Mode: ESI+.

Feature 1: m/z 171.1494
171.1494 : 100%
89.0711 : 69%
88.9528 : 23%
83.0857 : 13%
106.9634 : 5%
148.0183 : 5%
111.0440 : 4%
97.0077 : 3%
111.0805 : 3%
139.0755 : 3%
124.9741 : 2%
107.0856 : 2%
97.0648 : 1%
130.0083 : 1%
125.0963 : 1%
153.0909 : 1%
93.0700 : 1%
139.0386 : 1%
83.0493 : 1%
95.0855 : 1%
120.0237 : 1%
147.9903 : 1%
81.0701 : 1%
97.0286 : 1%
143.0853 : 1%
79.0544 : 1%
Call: C9H19N2O+; most likely C9H18N2O as [M+H]+. No structure assigned. (p = 0.95). RT = 297 s.
Annotated peaks: 171.1494 = precursor; 111.0805 = C7H11O+ (loss of C2H8N2); 89.0711 = C3H9N2O+ (loss of C6H10); 83.0857 = C6H11+ (loss of C3H8N2O)

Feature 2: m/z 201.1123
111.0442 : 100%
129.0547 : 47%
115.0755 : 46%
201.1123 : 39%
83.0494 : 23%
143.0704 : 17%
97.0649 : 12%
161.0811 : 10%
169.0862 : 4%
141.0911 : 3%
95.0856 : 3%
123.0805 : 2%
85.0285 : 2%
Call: Composition C10H17O4+; not identified further. May be an in-source fragment. (p = 1.00). RT = 300 s.
Annotated peaks: 201.1123 = precursor; 169.0862 = C9H13O3+ (loss of CH4O); 161.0811 = C7H13O4+ (loss of C3H4); 143.0704 = C7H11O3+ (loss of C3H6O); 129.0547 = C6H9O3+ (loss of C4H8O); 115.0755 = C6H11O2+ (loss of C4H6O2); 111.0442 = C6H7O2+ (loss of C4H10O2); 97.0649 = C6H9O+; 83.0494 = C5H7O+

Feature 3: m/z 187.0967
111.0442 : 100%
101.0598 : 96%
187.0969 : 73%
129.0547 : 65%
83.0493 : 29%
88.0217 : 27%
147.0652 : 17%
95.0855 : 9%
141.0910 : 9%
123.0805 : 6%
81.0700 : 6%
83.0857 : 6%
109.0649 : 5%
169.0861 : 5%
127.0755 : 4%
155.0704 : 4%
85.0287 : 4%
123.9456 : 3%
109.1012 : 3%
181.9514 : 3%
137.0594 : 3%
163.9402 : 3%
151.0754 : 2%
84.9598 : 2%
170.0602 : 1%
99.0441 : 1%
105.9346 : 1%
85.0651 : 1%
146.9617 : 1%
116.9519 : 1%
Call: Composition C9H15O4+; not identified further. May be an in-source fragment. (p = 0.99). RT = 303 s.
Annotated peaks: 187.0969 = precursor; 169.0861 = C9H13O3+ (loss of H2O); 155.0704 = C8H11O3+ (loss of CH4O); 147.0652 = C6H11O4+ (loss of C3H4); 141.0910 = C8H13O2+ (loss of CH2O2); 129.0547 = C6H9O3+ (loss of C3H6O); 127.0755 = C7H11O2+ (loss of C2H4O2); 123.0805 = C8H11O+ (loss of CH2O2 + H2O); 111.0442 = C6H7O2+ (loss of C3H8O2); 109.0649 = C7H9O+ (loss of C2H6O3); 101.0598 = C5H9O2+ (loss of C4H6O2); 95.0855 = C7H11+ (loss of C2H4O4); 83.0857 = C6H11+; 83.0493 = C5H7O+; 81.0700 = C6H9+

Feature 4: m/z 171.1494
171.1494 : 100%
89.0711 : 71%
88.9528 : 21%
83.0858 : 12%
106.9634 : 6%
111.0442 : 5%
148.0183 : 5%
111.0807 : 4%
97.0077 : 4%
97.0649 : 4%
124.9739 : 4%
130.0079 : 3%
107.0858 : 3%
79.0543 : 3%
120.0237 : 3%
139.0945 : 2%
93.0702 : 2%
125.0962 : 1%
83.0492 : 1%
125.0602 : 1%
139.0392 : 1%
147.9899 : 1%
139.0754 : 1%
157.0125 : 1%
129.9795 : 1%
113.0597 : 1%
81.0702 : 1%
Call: C9H19N2O+; most likely C9H18N2O as [M+H]+. No structure assigned. (p = 0.95). RT = 306 s.
Annotated peaks: 171.1494 = precursor; 111.0807 = C7H11O+ (loss of C2H8N2); 107.0858 = C8H11+ (loss of CH8N2O); 97.0649 = C6H9O+ (loss of C3H10N2); 89.0711 = C3H9N2O+ (loss of C6H10); 83.0858 = C6H11+ (loss of C3H8N2O); 79.0543 = C6H7+ (loss of C3H12N2O)

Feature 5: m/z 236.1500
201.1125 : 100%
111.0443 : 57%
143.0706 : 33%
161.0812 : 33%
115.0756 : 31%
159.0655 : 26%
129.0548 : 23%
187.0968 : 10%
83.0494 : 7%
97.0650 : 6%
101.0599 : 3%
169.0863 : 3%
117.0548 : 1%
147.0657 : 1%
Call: C10H22NO5+; most likely C10H18O5 as [M+NH4]+. No structure assigned. (p = 0.99). RT = 311 s.
Possible structures for C10H18O5 [M+NH4]+ (probability): 6-O-(3-hydroxypropyl) 1-O-methyl hexanedioate, COC(=O)CCCCC(=O)OCCCO, p=8%; 7-(3-hydroxypropoxy)-7-oxoheptanoic acid, O=C(O)CCCCCC(=O)OCCCO (in silico), p=5%; something else, p=87%
Annotated peaks: 201.1125 = C10H17O4+ (loss of H2O + NH3); 187.0968 = C9H15O4+ (loss of CH7NO); 161.0812 = C7H13O4+ (loss of C3H9NO); 159.0655 = C7H11O4+ (loss of C3H11NO); 143.0706 = C7H11O3+ (loss of C3H11NO2); 129.0548 = C6H9O3+; 115.0756 = C6H11O2+; 111.0443 = C6H7O2+; 97.0650 = C6H9O+; 83.0494 = C5H7O+

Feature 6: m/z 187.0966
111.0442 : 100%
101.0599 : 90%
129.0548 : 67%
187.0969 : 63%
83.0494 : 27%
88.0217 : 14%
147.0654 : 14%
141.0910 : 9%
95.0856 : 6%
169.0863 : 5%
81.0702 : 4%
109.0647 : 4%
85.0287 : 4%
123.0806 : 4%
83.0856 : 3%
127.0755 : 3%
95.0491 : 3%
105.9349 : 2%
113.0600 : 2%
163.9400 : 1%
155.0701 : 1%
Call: Composition C9H15O4+; not identified further. May be an in-source fragment. (p = 0.99). RT = 311 s.
Annotated peaks: 187.0969 = precursor; 169.0863 = C9H13O3+ (loss of H2O); 147.0654 = C6H11O4+ (loss of C3H4); 141.0910 = C8H13O2+ (loss of CH2O2); 129.0548 = C6H9O3+ (loss of C3H6O); 111.0442 = C6H7O2+ (loss of C3H8O2); 109.0647 = C7H9O+ (loss of C2H6O3); 101.0599 = C5H9O2+ (loss of C4H6O2); 95.0856 = C7H11+ (loss of C2H4O4); 83.0494 = C5H7O+; 81.0702 = C6H9+

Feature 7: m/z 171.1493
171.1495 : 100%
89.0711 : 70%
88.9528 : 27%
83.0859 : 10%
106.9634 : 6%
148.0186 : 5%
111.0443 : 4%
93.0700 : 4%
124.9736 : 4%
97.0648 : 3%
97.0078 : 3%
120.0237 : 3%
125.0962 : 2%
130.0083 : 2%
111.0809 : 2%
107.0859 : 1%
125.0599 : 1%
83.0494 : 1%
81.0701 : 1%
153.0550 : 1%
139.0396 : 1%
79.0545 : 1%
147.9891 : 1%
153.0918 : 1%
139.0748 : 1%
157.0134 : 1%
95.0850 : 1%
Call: C9H19N2O+; most likely C9H18N2O as [M+H]+. No structure assigned. (p = 0.96). RT = 311 s.
Annotated peaks: 171.1495 = precursor; 97.0648 = C6H9O+ (loss of C3H10N2); 93.0700 = C7H9+ (loss of C2H10N2O); 89.0711 = C3H9N2O+ (loss of C6H10); 83.0859 = C6H11+ (loss of C3H8N2O)

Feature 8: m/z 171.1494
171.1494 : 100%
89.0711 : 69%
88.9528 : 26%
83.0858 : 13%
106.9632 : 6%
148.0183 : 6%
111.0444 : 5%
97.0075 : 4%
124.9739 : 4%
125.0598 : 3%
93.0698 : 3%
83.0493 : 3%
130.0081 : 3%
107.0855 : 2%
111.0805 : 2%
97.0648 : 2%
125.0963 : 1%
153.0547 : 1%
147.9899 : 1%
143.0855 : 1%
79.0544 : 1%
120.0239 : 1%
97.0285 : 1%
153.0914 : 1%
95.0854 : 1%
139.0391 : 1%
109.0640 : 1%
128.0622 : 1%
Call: C9H19N2O+; most likely C9H18N2O as [M+H]+. No structure assigned. (p = 0.96). RT = 317 s.
Annotated peaks: 171.1494 = precursor; 93.0698 = C7H9+ (loss of C2H10N2O); 89.0711 = C3H9N2O+ (loss of C6H10); 83.0858 = C6H11+ (loss of C3H8N2O)

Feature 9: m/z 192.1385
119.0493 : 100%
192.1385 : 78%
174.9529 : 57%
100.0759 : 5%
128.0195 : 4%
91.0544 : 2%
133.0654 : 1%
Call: Composition C12H18NO+; not identified further. Class: Benzene and substituted derivatives. (p = 1.00). RT = 321 s.
Annotated peaks: 192.1385 = precursor; 119.0493 = C8H7O+ (loss of C4H11N); 100.0759 = C5H10NO+ (loss of C7H8)

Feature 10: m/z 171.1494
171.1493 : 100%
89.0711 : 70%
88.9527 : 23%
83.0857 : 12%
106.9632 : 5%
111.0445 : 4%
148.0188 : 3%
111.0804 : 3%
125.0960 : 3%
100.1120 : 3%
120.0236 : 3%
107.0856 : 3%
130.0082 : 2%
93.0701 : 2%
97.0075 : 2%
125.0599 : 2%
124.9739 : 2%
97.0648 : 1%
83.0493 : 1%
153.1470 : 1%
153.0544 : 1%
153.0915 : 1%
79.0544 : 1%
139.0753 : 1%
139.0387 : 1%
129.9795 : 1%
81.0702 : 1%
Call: C9H19N2O+; most likely C9H18N2O as [M+H]+. No structure assigned. (p = 0.96). RT = 327 s.
Annotated peaks: 171.1493 = precursor; 125.0960 = C8H13O+ (loss of CH6N2); 111.0804 = C7H11O+ (loss of C2H8N2); 89.0711 = C3H9N2O+ (loss of C6H10); 83.0857 = C6H11+ (loss of C3H8N2O)

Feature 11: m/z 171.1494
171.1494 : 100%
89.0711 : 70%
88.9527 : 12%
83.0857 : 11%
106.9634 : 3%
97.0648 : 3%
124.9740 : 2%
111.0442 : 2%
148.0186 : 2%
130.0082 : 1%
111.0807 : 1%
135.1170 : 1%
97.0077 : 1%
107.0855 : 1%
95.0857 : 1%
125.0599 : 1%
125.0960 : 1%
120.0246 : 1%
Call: C9H19N2O+; most likely C9H18N2O as [M+H]+. No structure assigned. (p = 0.92). RT = 338 s.
Possible structures for C9H18N2O [M+H]+ (probability): 2-amino-N-cyclohexylpropanamide, CC(N)C(=O)NC1CCCCC1, p=8%; 2-(methylamino)-N-(1-methylcyclopentyl)acetamide, CNCC(=O)NC1(C)CCCC1, p=4%; 1-Cyclohexyl-3-ethylurea, CCNC(=O)NC1CCCCC1, p=4%; something else, p=84%
Annotated peaks: 171.1494 = precursor; 89.0711 = C3H9N2O+ (loss of C6H10); 83.0857 = C6H11+ (loss of C3H8N2O)

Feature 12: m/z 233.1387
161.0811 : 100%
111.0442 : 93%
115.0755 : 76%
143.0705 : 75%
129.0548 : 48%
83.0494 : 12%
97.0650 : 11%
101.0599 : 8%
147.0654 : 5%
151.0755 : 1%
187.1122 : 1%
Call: C11H21O5+; most likely C11H20O5 as [M+H]+. No structure assigned. (p = 1.00). RT = 339 s.
Possible structures for C11H20O5 [M+H]+ (probability): 6-O-(4-hydroxybutyl) 1-O-methyl hexanedioate, COC(=O)CCCCC(=O)OCCCCO, p=24%; 7-(4-hydroxybutoxy)-7-oxoheptanoic acid, O=C(O)CCCCCC(=O)OCCCCO, p=16%; neopentyl glycol adipate, CC(C)(CO)COC(=O)CCCCC(=O)O, p=3%; something else, p=57%
Annotated peaks: 161.0811 = C7H13O4+ (loss of C4H8O); 147.0654 = C6H11O4+ (loss of C5H10O); 143.0705 = C7H11O3+ (loss of C4H10O2); 129.0548 = C6H9O3+; 115.0755 = C6H11O2+; 111.0442 = C6H7O2+; 101.0599 = C5H9O2+; 97.0650 = C6H9O+; 83.0494 = C5H7O+

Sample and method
Source given for the study: environmental samples
Mass spectrometer: Q Exactive
Study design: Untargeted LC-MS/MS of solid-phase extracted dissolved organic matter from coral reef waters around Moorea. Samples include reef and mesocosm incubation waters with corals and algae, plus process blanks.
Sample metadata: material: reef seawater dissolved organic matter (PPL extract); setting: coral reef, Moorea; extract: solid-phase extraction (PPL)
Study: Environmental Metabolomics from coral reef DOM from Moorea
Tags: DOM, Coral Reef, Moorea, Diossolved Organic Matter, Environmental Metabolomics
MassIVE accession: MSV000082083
